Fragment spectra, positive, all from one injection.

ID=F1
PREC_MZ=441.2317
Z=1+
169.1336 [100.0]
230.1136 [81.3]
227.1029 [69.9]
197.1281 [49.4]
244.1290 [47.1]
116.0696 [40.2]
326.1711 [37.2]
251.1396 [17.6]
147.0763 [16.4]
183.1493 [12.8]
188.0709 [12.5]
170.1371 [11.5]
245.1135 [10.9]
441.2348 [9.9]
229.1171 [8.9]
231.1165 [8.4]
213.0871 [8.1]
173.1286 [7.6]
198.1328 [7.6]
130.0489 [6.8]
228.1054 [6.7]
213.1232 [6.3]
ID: Ion C20H33N4O7+, likely [M+H]+ of C20H32N4O7; structure open. Retention 1.7 min.
Assigned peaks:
m/z 441.2348 precursor
m/z 326.1711 C15H24N3O5+
m/z 229.1171 C10H17N2O4+
m/z 213.1232 C10H17N2O3+
m/z 213.0871 C9H13N2O4+
m/z 197.1281 C10H17N2O2+
m/z 188.0709 C11H10NO2+
m/z 183.1493 C10H19N2O+
m/z 173.1286 C8H17N2O2+
m/z 169.1336 C9H17N2O+
m/z 147.0763 C5H11N2O3+
m/z 130.0489 C5H8NO3+
m/z 116.0696 C5H10NO2+
Possible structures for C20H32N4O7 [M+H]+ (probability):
CC(C)C(NC(=O)C1CCCN1)C(=O)NC(CCC(=O)O)C(=O)N1CCCC1C(=O)O (in silico) 0.14
not listed 0.86

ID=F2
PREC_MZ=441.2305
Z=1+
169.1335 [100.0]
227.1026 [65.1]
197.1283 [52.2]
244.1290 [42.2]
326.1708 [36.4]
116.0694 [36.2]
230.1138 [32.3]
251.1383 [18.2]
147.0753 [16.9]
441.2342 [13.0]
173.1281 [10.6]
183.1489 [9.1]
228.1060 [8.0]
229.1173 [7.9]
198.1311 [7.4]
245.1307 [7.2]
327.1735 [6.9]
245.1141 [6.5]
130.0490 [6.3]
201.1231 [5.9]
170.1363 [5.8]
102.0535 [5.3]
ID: Ion C20H33N4O7+, likely [M+H]+ of C20H32N4O7; structure open. Retention 1.7 min.
Assigned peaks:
m/z 441.2342 precursor
m/z 326.1708 C15H24N3O5+
m/z 251.1383 C13H19N2O3+
m/z 229.1173 C10H17N2O4+
m/z 201.1231 C9H17N2O3+
m/z 197.1283 C10H17N2O2+
m/z 183.1489 C10H19N2O+
m/z 173.1281 C8H17N2O2+
m/z 169.1335 C9H17N2O+
m/z 147.0753 C5H11N2O3+
m/z 130.0490 C5H8NO3+
m/z 116.0694 C5H10NO2+
m/z 102.0535 C4H8NO2+
Possible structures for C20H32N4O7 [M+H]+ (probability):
CC(C)C(NC(=O)C1CCCN1)C(=O)NC(CCC(=O)O)C(=O)N1CCCC1C(=O)O (in silico) 0.14
not listed 0.86

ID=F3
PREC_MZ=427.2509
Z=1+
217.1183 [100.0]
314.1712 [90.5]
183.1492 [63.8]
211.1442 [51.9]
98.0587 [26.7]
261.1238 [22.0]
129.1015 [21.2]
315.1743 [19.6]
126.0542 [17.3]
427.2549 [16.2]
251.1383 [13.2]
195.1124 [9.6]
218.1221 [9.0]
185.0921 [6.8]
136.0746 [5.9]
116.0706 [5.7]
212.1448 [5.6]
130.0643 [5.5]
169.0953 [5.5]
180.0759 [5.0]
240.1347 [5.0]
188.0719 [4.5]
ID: Ion C20H35N4O6+, likely [M+H]+ of C20H34N4O6; structure open. Likely class: Polypeptides. Retention 1.7 min.
Assigned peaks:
m/z 427.2549 precursor
m/z 251.1383 C13H19N2O3+
m/z 240.1347 C11H18N3O3+
m/z 217.1183 C9H17N2O4+
m/z 211.1442 C11H19N2O2+
m/z 195.1124 C10H15N2O2+
m/z 185.0921 C8H13N2O3+
m/z 183.1492 C10H19N2O+
m/z 180.0759 C8H10N3O2+
m/z 169.0953 C8H13N2O2+
m/z 136.0746 C8H10NO+
m/z 130.0643 C9H8N+
m/z 129.1015 C6H13N2O+
m/z 126.0542 C6H8NO2+
m/z 116.0706 C5H10NO2+
m/z 98.0587 C5H8NO+
Possible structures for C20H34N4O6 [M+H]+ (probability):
CCC(C)C(N)C(=O)N1CCCC1C(=O)N1CCCC1C(=O)NC(C(=O)O)C(C)O (in silico) 0.08
CC(C)CC(N)C(=O)N1CCCC1C(=O)N1CCCC1C(=O)NC(C(=O)O)C(C)O (in silico) 0.05
not listed 0.87

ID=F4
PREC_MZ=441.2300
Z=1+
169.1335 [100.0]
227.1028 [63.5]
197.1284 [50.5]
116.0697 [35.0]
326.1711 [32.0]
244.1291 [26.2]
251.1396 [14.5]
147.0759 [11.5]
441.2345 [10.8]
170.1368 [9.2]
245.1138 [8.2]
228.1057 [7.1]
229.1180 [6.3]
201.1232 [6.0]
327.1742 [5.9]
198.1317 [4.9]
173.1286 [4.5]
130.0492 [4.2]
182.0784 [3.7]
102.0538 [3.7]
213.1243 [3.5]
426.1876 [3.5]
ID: Ion C20H33N4O7+, likely [M+H]+ of C20H32N4O7; structure open. Retention 1.8 min.
Assigned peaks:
m/z 441.2345 precursor
m/z 326.1711 C15H24N3O5+
m/z 229.1180 C10H17N2O4+
m/z 201.1232 C9H17N2O3+
m/z 197.1284 C10H17N2O2+
m/z 173.1286 C8H17N2O2+
m/z 169.1335 C9H17N2O+
m/z 147.0759 C5H11N2O3+
m/z 130.0492 C5H8NO3+
m/z 116.0697 C5H10NO2+
Possible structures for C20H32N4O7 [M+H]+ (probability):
CC(C)C(NC(=O)C1CCCN1)C(=O)NC(CCC(=O)O)C(=O)N1CCCC1C(=O)O (in silico) 0.22
not listed 0.78

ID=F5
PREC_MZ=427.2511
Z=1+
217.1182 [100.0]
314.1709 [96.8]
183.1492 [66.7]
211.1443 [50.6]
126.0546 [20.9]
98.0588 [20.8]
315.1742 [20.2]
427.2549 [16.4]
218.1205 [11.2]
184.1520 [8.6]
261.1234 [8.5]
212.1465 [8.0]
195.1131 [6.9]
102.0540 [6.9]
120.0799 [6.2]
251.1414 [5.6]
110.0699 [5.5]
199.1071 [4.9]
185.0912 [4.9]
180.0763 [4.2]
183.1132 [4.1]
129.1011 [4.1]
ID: Ion C20H35N4O6+, likely [M+H]+ of C20H34N4O6; structure open. Likely class: Polypeptides. Retention 1.8 min.
Assigned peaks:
m/z 427.2549 precursor
m/z 251.1414 C18H19O+
m/z 217.1182 C9H17N2O4+
m/z 211.1443 C11H19N2O2+
m/z 199.1071 C9H15N2O3+
m/z 195.1131 C10H15N2O2+
m/z 185.0912 C8H13N2O3+
m/z 183.1492 C10H19N2O+
m/z 183.1132 C9H15N2O2+
m/z 180.0763 C8H10N3O2+
m/z 129.1011 C6H13N2O+
m/z 126.0546 C6H8NO2+
m/z 110.0699 C5H8N3+
m/z 102.0540 C4H8NO2+
m/z 98.0588 C5H8NO+
Possible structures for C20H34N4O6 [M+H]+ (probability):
CCC(C)C(N)C(=O)N1CCCC1C(=O)N1CCCC1C(=O)NC(C(=O)O)C(C)O (in silico) 0.08
CC(C)CC(N)C(=O)N1CCCC1C(=O)N1CCCC1C(=O)NC(C(=O)O)C(C)O (in silico) 0.05
not listed 0.87

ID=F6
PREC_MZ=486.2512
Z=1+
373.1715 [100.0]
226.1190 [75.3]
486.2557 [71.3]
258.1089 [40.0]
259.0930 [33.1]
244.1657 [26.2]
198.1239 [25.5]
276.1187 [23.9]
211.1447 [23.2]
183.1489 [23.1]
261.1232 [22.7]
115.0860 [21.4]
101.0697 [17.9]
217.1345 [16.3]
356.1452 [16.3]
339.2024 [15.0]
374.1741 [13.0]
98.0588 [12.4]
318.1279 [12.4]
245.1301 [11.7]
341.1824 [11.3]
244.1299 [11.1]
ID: Ion C21H36N5O8+, likely [M+H]+ of C21H35N5O8; structure open. Likely class: Polypeptides. Retention 1.9 min.
Assigned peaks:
m/z 486.2557 precursor
m/z 318.1279 C12H20N3O7+
m/z 217.1345 C13H17N2O+
m/z 183.1489 C10H19N2O+
m/z 115.0860 C5H11N2O+
m/z 101.0697 C4H9N2O+
m/z 98.0588 C5H8NO+
Possible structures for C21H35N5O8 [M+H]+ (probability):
CCC(C)C(N)C(=O)N1CCCC1C(=O)NC(CCC(N)=O)C(=O)NC(CCC(=O)O)C(=O)O (in silico) 0.11
CC(C)CC(N)C(=O)N1CCCC1C(=O)NC(CCC(N)=O)C(=O)NC(CCC(=O)O)C(=O)O (in silico) 0.06
not listed 0.83

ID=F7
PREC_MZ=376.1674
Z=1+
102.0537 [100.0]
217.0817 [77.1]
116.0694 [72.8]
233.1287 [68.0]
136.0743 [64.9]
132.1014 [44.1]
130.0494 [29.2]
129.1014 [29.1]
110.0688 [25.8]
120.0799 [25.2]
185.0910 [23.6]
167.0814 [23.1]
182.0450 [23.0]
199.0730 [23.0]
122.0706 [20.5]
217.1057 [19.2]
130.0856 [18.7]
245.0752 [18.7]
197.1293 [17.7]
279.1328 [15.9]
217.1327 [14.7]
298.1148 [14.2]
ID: Ion C15H26N3O8+, likely [M+H]+ of C15H25N3O8; structure open. Retention 1.9 min.
Assigned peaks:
m/z 279.1328 C14H19N2O4+ (CH7NO4 lost)
m/z 245.0752 C9H13N2O6+
m/z 233.1287 C13H17N2O2+
m/z 217.1327 C13H17N2O+
m/z 217.1057 C10H17O5+
m/z 217.0817 C8H13N2O5+
m/z 199.0730 C13H11O2+
m/z 185.0910 C8H13N2O3+
m/z 182.0450 C8H8NO4+
m/z 167.0814 C8H11N2O2+
m/z 136.0743 C8H10NO+
m/z 132.1014 C6H14NO2+
m/z 130.0856 C6H12NO2+
m/z 130.0494 C5H8NO3+
m/z 129.1014 C6H13N2O+
m/z 122.0706 C6H8N3+
m/z 116.0694 C5H10NO2+
m/z 110.0688 C5H8N3+
m/z 102.0537 C4H8NO2+

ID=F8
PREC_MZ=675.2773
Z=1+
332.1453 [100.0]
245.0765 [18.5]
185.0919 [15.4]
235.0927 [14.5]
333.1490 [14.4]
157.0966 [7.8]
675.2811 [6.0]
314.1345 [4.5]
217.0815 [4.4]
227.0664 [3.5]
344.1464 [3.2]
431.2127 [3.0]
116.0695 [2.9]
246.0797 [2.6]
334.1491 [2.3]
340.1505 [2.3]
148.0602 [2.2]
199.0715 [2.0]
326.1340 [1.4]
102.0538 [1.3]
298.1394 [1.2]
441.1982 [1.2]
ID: Ion formula C27H43N6O14+; adduct and structure open. Retention 2.0 min.
Assigned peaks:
m/z 675.2811 precursor
m/z 185.0919 C8H13N2O3+
m/z 157.0966 C7H13N2O2+

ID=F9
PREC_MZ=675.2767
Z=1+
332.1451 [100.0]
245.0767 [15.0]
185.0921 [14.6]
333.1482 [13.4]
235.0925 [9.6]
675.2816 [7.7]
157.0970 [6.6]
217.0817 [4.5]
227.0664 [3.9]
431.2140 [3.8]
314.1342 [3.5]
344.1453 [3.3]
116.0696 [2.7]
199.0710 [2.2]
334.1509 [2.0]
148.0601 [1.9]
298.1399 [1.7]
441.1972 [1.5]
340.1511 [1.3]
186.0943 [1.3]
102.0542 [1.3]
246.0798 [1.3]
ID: Ion C27H43N6O14+, likely [M+H]+ of C27H42N6O14; structure open. Likely class: Polypeptides. Retention 2.1 min.
Assigned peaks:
m/z 675.2816 precursor
m/z 185.0921 C8H13N2O3+
m/z 157.0970 C7H13N2O2+

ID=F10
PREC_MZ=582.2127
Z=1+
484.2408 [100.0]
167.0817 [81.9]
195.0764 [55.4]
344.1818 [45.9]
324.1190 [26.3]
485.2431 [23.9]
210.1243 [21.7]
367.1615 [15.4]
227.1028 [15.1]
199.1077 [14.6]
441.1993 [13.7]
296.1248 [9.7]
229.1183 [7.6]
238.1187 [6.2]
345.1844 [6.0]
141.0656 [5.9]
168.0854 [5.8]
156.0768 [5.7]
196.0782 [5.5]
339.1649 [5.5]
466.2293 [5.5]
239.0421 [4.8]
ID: Ion C21H37N5O12P+, likely [M+H]+ of C21H36N5O12P; structure open. Retention 2.1 min.
Assigned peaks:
m/z 484.2408 C21H34N5O8+ (H3PO4 lost)

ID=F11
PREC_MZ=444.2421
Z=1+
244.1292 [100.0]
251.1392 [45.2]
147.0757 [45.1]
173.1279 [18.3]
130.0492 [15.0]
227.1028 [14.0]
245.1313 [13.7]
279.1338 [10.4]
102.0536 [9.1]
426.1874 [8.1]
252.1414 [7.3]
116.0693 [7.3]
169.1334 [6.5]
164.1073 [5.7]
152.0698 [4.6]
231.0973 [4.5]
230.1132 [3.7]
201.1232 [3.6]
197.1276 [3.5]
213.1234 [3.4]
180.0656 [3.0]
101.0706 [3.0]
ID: Ion C19H34N5O7+, likely [M+H]+ of C19H33N5O7; structure open. Retention 2.1 min.
Assigned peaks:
m/z 279.1338 C14H19N2O4+
m/z 231.0973 C9H15N2O5+
m/z 173.1279 C8H17N2O2+
m/z 169.1334 C9H17N2O+
m/z 164.1073 C10H14NO+
m/z 152.0698 C8H10NO2+
m/z 147.0757 C5H11N2O3+
m/z 130.0492 C5H8NO3+
m/z 116.0693 C5H10NO2+
m/z 102.0536 C4H8NO2+

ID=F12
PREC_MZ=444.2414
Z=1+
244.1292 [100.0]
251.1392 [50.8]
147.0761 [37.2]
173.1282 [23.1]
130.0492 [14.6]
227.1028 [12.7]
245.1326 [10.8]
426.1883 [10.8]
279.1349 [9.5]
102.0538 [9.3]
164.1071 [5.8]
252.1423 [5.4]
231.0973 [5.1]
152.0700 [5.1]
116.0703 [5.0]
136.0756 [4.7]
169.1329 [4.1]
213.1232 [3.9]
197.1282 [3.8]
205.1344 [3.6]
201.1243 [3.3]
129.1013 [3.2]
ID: Ion C19H34N5O7+, likely [M+H]+ of C19H33N5O7; structure open. Retention 2.1 min.
Assigned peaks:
m/z 231.0973 C9H15N2O5+
m/z 173.1282 C8H17N2O2+
m/z 169.1329 C9H17N2O+
m/z 164.1071 C10H14NO+
m/z 152.0700 C8H10NO2+
m/z 147.0761 C5H11N2O3+
m/z 136.0756 C8H10NO+
m/z 130.0492 C5H8NO3+
m/z 116.0703 C5H10NO2+
m/z 102.0538 C4H8NO2+

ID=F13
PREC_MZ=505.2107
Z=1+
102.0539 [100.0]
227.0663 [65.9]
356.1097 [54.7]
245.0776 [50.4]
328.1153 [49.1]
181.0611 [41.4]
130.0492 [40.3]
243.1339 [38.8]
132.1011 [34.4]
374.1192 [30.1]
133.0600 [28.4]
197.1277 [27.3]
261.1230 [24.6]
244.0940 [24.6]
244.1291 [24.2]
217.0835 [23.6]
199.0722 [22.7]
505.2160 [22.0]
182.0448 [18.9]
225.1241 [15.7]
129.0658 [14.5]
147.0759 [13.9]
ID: Ion C20H33N4O11+, likely [M+H]+ of C20H32N4O11; structure open. Likely class: Polypeptides. Retention 2.2 min.
Assigned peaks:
m/z 505.2160 precursor
m/z 217.0835 C13H13O3+
m/z 197.1277 C10H17N2O2+
m/z 182.0448 C8H8NO4+
m/z 181.0611 C8H9N2O3+
m/z 147.0759 C5H11N2O3+
m/z 133.0600 C4H9N2O3+
m/z 132.1011 C6H14NO2+
m/z 130.0492 C5H8NO3+
m/z 129.0658 C5H9N2O2+
m/z 102.0539 C4H8NO2+

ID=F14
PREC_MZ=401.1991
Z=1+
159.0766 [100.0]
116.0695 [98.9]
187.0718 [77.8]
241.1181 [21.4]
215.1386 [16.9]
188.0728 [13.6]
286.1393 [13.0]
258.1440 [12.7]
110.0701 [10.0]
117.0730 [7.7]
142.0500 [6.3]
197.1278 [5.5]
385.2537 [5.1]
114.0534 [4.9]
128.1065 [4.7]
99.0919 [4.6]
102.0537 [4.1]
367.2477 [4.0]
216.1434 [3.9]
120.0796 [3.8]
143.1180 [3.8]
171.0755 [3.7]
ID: Ion C17H29N4O7+, likely [M+H]+ of C17H28N4O7; structure open. Likely class: Carboxylic acids and derivatives. Retention 2.3 min.
Assigned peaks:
m/z 286.1393 C12H20N3O5+
m/z 258.1440 C11H20N3O4+
m/z 215.1386 C10H19N2O3+
m/z 197.1278 C10H17N2O2+
m/z 187.0718 C7H11N2O4+
m/z 159.0766 C6H11N2O3+
m/z 142.0500 C6H8NO3+
m/z 128.1065 C7H14NO+
m/z 116.0695 C5H10NO2+
m/z 114.0534 C5H8NO2+
m/z 110.0701 C5H8N3+
m/z 102.0537 C4H8NO2+
m/z 99.0919 C5H11N2+

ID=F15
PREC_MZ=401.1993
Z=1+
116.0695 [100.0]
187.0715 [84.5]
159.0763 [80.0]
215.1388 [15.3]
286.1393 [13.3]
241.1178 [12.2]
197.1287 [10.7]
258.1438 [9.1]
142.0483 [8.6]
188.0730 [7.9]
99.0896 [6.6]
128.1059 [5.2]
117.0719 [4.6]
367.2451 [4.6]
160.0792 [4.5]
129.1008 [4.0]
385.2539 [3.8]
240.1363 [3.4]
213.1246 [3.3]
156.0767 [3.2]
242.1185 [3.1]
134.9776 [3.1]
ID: Ion C17H29N4O7+, likely [M+H]+ of C17H28N4O7; structure open. Retention 2.3 min.
Assigned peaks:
m/z 286.1393 C12H20N3O5+
m/z 258.1438 C11H20N3O4+
m/z 241.1178 C11H17N2O4+
m/z 215.1388 C10H19N2O3+
m/z 197.1287 C10H17N2O2+
m/z 187.0715 C7H11N2O4+
m/z 159.0763 C6H11N2O3+
m/z 142.0483 C6H8NO3+
m/z 129.1008 C6H13N2O+
m/z 128.1059 C7H14NO+
m/z 116.0695 C5H10NO2+
m/z 99.0896 C5H11N2+

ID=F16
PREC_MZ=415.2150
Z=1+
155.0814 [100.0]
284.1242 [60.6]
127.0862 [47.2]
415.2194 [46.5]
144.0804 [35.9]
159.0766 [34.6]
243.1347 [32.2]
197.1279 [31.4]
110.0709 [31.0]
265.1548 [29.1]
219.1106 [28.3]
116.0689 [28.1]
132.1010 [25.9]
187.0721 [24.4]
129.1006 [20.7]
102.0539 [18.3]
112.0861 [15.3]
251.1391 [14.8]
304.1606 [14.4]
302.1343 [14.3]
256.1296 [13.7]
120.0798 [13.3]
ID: Ion C18H31N4O7+, likely [M+H]+ of C18H30N4O7; structure open. Likely class: Polypeptides. Retention 2.3 min.
Assigned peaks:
m/z 415.2194 precursor
m/z 265.1548 C14H21N2O3+
m/z 251.1391 C13H19N2O3+
m/z 219.1106 C12H15N2O2+
m/z 197.1279 C10H17N2O2+
m/z 159.0766 C6H11N2O3+
m/z 155.0814 C7H11N2O2+
m/z 144.0804 C10H10N+
m/z 132.1010 C6H14NO2+
m/z 129.1006 C6H13N2O+
m/z 127.0862 C6H11N2O+
m/z 116.0689 C5H10NO2+
m/z 112.0861 C5H10N3+
m/z 110.0709 C5H8N3+
m/z 102.0539 C4H8NO2+
Possible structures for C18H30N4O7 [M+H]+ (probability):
CC(C)CC(NC(=O)C(CCC(=O)O)NC(=O)CNC(=O)C1CCCN1)C(=O)O (in silico) 0.06
CCC(C)C(NC(=O)C(CCC(=O)O)NC(=O)CNC(=O)C1CCCN1)C(=O)O (in silico) 0.05
not listed 0.89

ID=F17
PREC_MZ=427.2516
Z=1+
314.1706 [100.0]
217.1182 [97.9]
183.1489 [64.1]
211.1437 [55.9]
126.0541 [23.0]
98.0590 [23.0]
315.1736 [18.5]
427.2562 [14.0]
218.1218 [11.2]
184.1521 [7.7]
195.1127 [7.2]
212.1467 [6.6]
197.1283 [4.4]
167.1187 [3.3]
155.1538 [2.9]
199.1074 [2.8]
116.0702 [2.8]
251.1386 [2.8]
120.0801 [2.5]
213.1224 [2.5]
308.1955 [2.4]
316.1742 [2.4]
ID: Ion C20H35N4O6+, likely [M+H]+ of C20H34N4O6; structure open. Likely class: Polypeptides. Retention 2.4 min.
Assigned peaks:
m/z 427.2562 precursor
m/z 217.1182 C9H17N2O4+
m/z 211.1437 C11H19N2O2+
m/z 197.1283 C10H17N2O2+
m/z 195.1127 C10H15N2O2+
m/z 183.1489 C10H19N2O+
m/z 126.0541 C6H8NO2+
m/z 98.0590 C5H8NO+
Possible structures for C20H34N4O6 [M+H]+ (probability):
CC(C)CC(N)C(=O)N1CCCC1C(=O)N1CCCC1C(=O)NC(C(=O)O)C(C)O (in silico) 0.12
CCC(C)C(N)C(=O)N1CCCC1C(=O)N1CCCC1C(=O)NC(C(=O)O)C(C)O (in silico) 0.08
not listed 0.80

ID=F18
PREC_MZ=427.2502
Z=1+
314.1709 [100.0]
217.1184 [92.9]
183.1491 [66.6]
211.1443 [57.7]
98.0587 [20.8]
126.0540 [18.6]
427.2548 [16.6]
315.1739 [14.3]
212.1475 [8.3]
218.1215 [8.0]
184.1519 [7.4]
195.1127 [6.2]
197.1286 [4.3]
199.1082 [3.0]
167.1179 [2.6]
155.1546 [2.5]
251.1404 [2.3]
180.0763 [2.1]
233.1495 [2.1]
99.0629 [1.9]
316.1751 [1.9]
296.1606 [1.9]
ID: Ion C20H35N4O6+, likely [M+H]+ of C20H34N4O6; structure open. Likely class: Polypeptides. Retention 2.4 min.
Assigned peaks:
m/z 427.2548 precursor
m/z 217.1184 C9H17N2O4+
m/z 211.1443 C11H19N2O2+
m/z 197.1286 C10H17N2O2+
m/z 195.1127 C10H15N2O2+
m/z 183.1491 C10H19N2O+
m/z 126.0540 C6H8NO2+
m/z 98.0587 C5H8NO+
Possible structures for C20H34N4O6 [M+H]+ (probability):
CC(C)CC(N)C(=O)N1CCCC1C(=O)N1CCCC1C(=O)NC(C(=O)O)C(C)O (in silico) 0.12
CCC(C)C(N)C(=O)N1CCCC1C(=O)N1CCCC1C(=O)NC(C(=O)O)C(C)O (in silico) 0.08
not listed 0.80

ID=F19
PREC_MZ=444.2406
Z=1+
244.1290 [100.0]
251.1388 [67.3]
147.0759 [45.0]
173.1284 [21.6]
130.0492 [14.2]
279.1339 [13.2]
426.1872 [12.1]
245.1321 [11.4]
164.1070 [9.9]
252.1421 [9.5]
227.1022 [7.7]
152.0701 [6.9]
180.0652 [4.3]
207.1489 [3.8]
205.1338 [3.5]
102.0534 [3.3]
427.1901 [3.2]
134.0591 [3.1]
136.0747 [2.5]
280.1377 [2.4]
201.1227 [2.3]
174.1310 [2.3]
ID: Ion C19H34N5O7+, likely [M+H]+ of C19H33N5O7; structure open. Retention 2.5 min.
Assigned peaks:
m/z 279.1339 C14H19N2O4+
m/z 227.1022 C10H15N2O4+
m/z 180.0652 C9H10NO3+
m/z 173.1284 C8H17N2O2+
m/z 164.1070 C10H14NO+
m/z 152.0701 C8H10NO2+
m/z 147.0759 C5H11N2O3+
m/z 130.0492 C5H8NO3+

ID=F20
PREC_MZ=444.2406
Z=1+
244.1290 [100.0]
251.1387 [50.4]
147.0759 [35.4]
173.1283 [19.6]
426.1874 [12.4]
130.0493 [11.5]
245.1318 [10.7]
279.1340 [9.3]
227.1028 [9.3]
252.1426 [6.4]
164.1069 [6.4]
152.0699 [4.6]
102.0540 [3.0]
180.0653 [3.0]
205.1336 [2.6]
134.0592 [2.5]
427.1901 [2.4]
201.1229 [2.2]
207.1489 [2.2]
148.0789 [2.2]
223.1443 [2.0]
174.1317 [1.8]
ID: Ion C19H34N5O7+, likely [M+H]+ of C19H33N5O7; structure open. Retention 2.5 min.
Assigned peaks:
m/z 279.1340 C14H19N2O4+
m/z 173.1283 C8H17N2O2+
m/z 164.1069 C10H14NO+
m/z 152.0699 C8H10NO2+
m/z 147.0759 C5H11N2O3+
m/z 130.0493 C5H8NO3+

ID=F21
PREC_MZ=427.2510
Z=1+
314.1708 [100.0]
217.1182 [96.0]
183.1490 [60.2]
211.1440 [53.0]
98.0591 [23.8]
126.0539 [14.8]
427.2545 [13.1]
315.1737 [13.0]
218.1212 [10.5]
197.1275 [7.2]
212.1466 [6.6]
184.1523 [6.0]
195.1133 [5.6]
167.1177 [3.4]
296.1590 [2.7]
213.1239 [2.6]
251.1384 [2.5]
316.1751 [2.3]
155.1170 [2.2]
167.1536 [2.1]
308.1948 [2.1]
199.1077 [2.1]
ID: Ion C20H35N4O6+, likely [M+H]+ of C20H34N4O6; structure open. Likely class: Polypeptides. Retention 2.5 min.
Assigned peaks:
m/z 427.2545 precursor
m/z 217.1182 C9H17N2O4+
m/z 211.1440 C11H19N2O2+
m/z 197.1275 C10H17N2O2+
m/z 195.1133 C10H15N2O2+
m/z 183.1490 C10H19N2O+
m/z 126.0539 C6H8NO2+
m/z 98.0591 C5H8NO+
Possible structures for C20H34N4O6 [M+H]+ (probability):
CC(C)CC(N)C(=O)N1CCCC1C(=O)N1CCCC1C(=O)NC(C(=O)O)C(C)O (in silico) 0.12
CCC(C)C(N)C(=O)N1CCCC1C(=O)N1CCCC1C(=O)NC(C(=O)O)C(C)O (in silico) 0.08
not listed 0.80

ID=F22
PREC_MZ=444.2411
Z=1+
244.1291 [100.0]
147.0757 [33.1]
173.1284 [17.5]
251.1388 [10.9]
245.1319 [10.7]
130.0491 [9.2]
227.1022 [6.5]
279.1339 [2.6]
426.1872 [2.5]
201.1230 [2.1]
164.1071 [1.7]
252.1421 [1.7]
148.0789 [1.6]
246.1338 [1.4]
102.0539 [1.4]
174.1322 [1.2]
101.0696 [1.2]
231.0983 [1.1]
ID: Ion C19H34N5O7+, likely [M+H]+ of C19H33N5O7; structure open. Retention 2.6 min.
Assigned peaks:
m/z 227.1022 C10H15N2O4+
m/z 173.1284 C8H17N2O2+
m/z 147.0757 C5H11N2O3+
m/z 130.0491 C5H8NO3+
Possible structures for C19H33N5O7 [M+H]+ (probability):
CCC(C)C(NC(=O)C(N)CO)C(=O)N1CCCC1C(=O)NC(CCC(N)=O)C(=O)O (in silico) 0.13
CC(C)CC(NC(=O)C(N)CO)C(=O)N1CCCC1C(=O)NC(CCC(N)=O)C(=O)O (in silico) 0.06
not listed 0.81

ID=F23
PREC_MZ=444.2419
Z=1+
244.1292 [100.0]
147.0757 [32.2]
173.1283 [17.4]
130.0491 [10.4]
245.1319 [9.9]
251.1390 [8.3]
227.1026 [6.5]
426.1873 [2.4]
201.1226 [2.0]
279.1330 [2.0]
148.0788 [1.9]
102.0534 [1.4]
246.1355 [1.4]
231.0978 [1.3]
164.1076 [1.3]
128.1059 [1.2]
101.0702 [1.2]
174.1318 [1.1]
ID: Ion C19H34N5O7+, likely [M+H]+ of C19H33N5O7; structure open. Retention 2.6 min.
Assigned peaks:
m/z 173.1283 C8H17N2O2+
m/z 147.0757 C5H11N2O3+
m/z 130.0491 C5H8NO3+
Possible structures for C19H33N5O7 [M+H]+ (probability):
CCC(C)C(NC(=O)C(N)CO)C(=O)N1CCCC1C(=O)NC(CCC(N)=O)C(=O)O (in silico) 0.13
CC(C)CC(NC(=O)C(N)CO)C(=O)N1CCCC1C(=O)NC(CCC(N)=O)C(=O)O (in silico) 0.06
not listed 0.81

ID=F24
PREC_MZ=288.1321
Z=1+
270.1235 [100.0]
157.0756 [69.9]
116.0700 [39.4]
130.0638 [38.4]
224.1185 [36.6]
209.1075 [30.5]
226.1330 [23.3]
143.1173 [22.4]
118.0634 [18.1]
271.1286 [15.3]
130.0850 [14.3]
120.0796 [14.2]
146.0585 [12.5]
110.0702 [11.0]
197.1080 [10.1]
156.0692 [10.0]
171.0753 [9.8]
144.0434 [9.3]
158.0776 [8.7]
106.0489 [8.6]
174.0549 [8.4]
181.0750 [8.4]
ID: Formula only (level 4): ion C15H18N3O3+; adduct uncertain. Retention 2.6 min.
Assigned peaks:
m/z 270.1235 C15H16N3O2+ (H2O lost)
m/z 226.1330 C14H16N3+ (CH2O3 lost)
m/z 224.1185 C14H14N3+ (CH2O2 + H2O lost)
m/z 209.1075 C14H13N2+ (CH5NO3 lost)
m/z 197.1080 C13H13N2+ (C2H5NO3 lost)
m/z 181.0750 C12H9N2+
m/z 174.0549 C10H8NO2+
m/z 171.0753 C7H11N2O3+
m/z 157.0756 C10H9N2+
m/z 146.0585 C9H8NO+
m/z 144.0434 C9H6NO+
m/z 130.0850 C6H12NO2+
m/z 130.0638 C9H8N+
m/z 118.0634 C8H8N+
m/z 116.0700 C5H10NO2+
m/z 110.0702 C5H8N3+
m/z 106.0489 C3H8NO3+

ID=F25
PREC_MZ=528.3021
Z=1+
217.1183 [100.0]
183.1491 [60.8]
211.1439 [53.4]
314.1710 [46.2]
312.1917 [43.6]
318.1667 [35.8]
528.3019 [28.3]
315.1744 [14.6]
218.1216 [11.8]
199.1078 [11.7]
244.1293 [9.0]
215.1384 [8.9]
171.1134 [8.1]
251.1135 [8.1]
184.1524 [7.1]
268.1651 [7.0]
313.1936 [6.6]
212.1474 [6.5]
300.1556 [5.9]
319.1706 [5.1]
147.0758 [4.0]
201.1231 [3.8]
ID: Ion C24H42N5O8+, likely [M+H]+ of C24H41N5O8; structure open. Likely class: Polypeptides. Retention 3.1 min.
Assigned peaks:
m/z 528.3019 precursor
m/z 314.1710 C14H24N3O5+
m/z 312.1917 C15H26N3O4+
m/z 300.1556 C13H22N3O5+
m/z 217.1183 C9H17N2O4+
m/z 215.1384 C10H19N2O3+
m/z 211.1439 C11H19N2O2+
m/z 199.1078 C9H15N2O3+
m/z 183.1491 C10H19N2O+
m/z 171.1134 C8H15N2O2+
m/z 147.0758 C5H11N2O3+

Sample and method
Sample origin: Photorhabdus or Xenorhabdus
MS platform: impact
Preparation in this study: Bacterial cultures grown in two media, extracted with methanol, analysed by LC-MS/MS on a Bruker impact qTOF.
Material: bacterial culture extract
Method: Bruker impact qTOF LC-MS/MS
Extract: methanol
Project: PhotoXeno Thai screen
